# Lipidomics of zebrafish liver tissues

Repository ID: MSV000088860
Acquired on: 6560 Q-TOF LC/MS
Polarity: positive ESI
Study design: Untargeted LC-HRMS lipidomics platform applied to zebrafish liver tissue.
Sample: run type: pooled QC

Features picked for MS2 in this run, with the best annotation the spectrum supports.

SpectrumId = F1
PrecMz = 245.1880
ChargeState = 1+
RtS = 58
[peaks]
86.096;999 <C5H12N+>
72.080;983 <C4H10N+>
209.078;189
130.030;169
185.994;108
197.129;105 <C10H17N2O2+ loss of C2H8O>
184.991;98
146.120;93
98.975;91
73.084;53
Likely formula C12H24N2O3 ([M+H]+, ion C12H25N2O3+). Likely class: Carboxylic acids and derivatives. Confidence 0.94.

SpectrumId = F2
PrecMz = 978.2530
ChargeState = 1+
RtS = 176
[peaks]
961.217;999 <C50H41O20+ loss of NH3>
385.091;206 <C20H17O8+>
962.215;201 <C49H40NO20+ loss of CH4>
193.049;152 <C10H9O4+>
341.058;82
978.240;65 <precursor>
239.125;47
Ion formula C50H44NO20+; adduct and structure open. Confidence 0.94.

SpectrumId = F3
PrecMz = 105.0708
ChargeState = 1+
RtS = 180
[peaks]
77.038;999 <C6H5+ loss of C2H4>
79.054;776 <C6H7+ loss of C2H2>
65.039;182 <C5H5+ loss of C3H4>
Ion formula C8H9+; adduct and structure open. Confidence 0.99.

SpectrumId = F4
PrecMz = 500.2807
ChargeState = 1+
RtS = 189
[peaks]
359.259;999 <C23H35O3+>
91.055;544 <C7H7+>
119.087;461
105.072;363
121.102;326
360.258;310
131.086;287 <C10H11+>
187.112;259 <C13H15O+>
67.055;258 <C5H7+>
81.071;253
201.162;252 <C15H21+>
123.084;250
173.133;212 <C13H17+>
83.087;204
Fragments are those of a lysophosphatidylethanolamine. Mass fits LPE 20:5, C25H42NO7P, as [M+H]+. The chain is known only by its carbons and double bonds.

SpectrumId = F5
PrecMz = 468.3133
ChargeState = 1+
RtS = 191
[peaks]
468.309;999 <precursor>
184.073;676 <C5H15NO4P+>
104.107;538 <C5H14NO+>
86.095;199 <C5H12N+>
96.091;184
89.060;171 <C4H9O2+>
450.296;161 <C22H45NO6P+ loss of H2O>
451.363;157
133.085;152 <C6H13O3+>
142.941;87
451.304;75
239.150;70
285.245;63
410.239;60
Fragments are those of a lysophosphatidylcholine. Mass fits LPC 14:0, C22H46NO7P, as [M+H]+.

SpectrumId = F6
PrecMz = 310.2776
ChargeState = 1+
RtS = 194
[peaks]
95.085;999 <C7H11+>
81.070;885 <C6H9+>
292.263;674 <C19H34NO+ loss of H2O>
60.043;456 <C2H6NO+>
137.130;437
133.101;414 <C10H13+>
112.076;409 <C6H10NO+>
86.060;407 <C4H8NO+>
135.118;351 <C10H15+>
123.078;300
107.085;296 <C8H11+>
67.054;294 <C5H7+>
71.086;289 <C5H11+>
180.181;280
Ion formula C19H36NO2+; adduct and structure open. Confidence 0.97.

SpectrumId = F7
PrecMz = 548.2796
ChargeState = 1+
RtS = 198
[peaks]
505.231;999 <C25H39NaO7P+ loss of C2H5N>
164.008;648 <C2H8NNaO4P+>
407.254;424 <C25H36NaO3+>
120.966;413
548.276;238 <precursor>
385.275;230 <C25H37O3+>
184.072;112
386.277;72
531.383;59
255.115;59
119.082;57
131.083;52
413.289;51
251.181;50
Ion formula C27H44NNaO7P+; adduct and structure open. Likely class: Glycerophospholipids. Confidence 0.98.

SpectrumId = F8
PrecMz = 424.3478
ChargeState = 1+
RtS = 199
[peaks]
424.342;999 <precursor>
85.028;305 <C4H5O2+>
89.059;100
133.085;91
60.082;76
97.067;67
407.339;67 <C25H45NO3+•>
340.130;62
69.067;52
83.086;50 <C6H11+>
71.085;39 <C5H11+>
239.149;38
99.080;34 <C6H11O+>
98.104;29
Ion formula C25H46NO4+; adduct and structure open. Likely class: Fatty Acyls. Confidence 1.00.

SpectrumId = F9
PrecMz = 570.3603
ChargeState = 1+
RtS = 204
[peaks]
184.073;999 <C5H15NO4P+>
104.106;165 <C5H14NO+>
89.059;148
570.356;75 <precursor>
86.097;59 <C5H12N+>
133.085;51
552.344;46 <C30H51NO6P+ loss of H2O>
185.076;40
Fragments are those of a lysophosphatidylcholine. Mass fits LPC 22:5, C30H52NO7P, as [M+H]+.

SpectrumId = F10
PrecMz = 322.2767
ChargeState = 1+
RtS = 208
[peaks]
62.060;999 <C2H8NO+>
151.096;226
89.059;184
60.044;146 <C2H6NO+>
81.069;108 <C6H9+>
240.145;76
136.120;65
96.922;57
95.084;48
226.173;44
193.049;41
199.115;38
91.055;33
Lipid: NAE 18:3 (C20H35NO2, [M+H]+).

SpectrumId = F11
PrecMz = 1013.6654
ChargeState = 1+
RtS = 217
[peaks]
1013.654;999 <precursor>
518.322;842
104.107;312 <C5H14NO+>
519.325;99
459.250;92
86.096;42 <C5H12N+>
Ion formula C48H100N2NaO14P2+; adduct and structure open. Likely class: Glycerophospholipids. Confidence 0.99.

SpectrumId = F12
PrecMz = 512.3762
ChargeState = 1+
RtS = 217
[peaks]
104.107;999 <C5H14NO+>
86.096;147 <C5H12N+>
184.074;120 <C5H15NO4P+>
512.373;109 <precursor>
69.070;87 <C5H9+>
181.023;64
323.197;58 <C15H32O5P+>
139.078;44
327.201;40
155.011;40
Likely formula C25H54NO7P ([M+H]+, ion C25H55NO7P+). Likely class: Glycerophospholipids. Confidence 0.92.
Ranked candidates for C25H54NO7P [M+H]+: 1-O-(2-methoxyhexadecyl)-glycerol-3-phosphocholine, CCCCCCCCCCCCCCC(COCC(O)COP(=O)([O-])OCC[N+](C)(C)C)OC 30% | none of these 70%
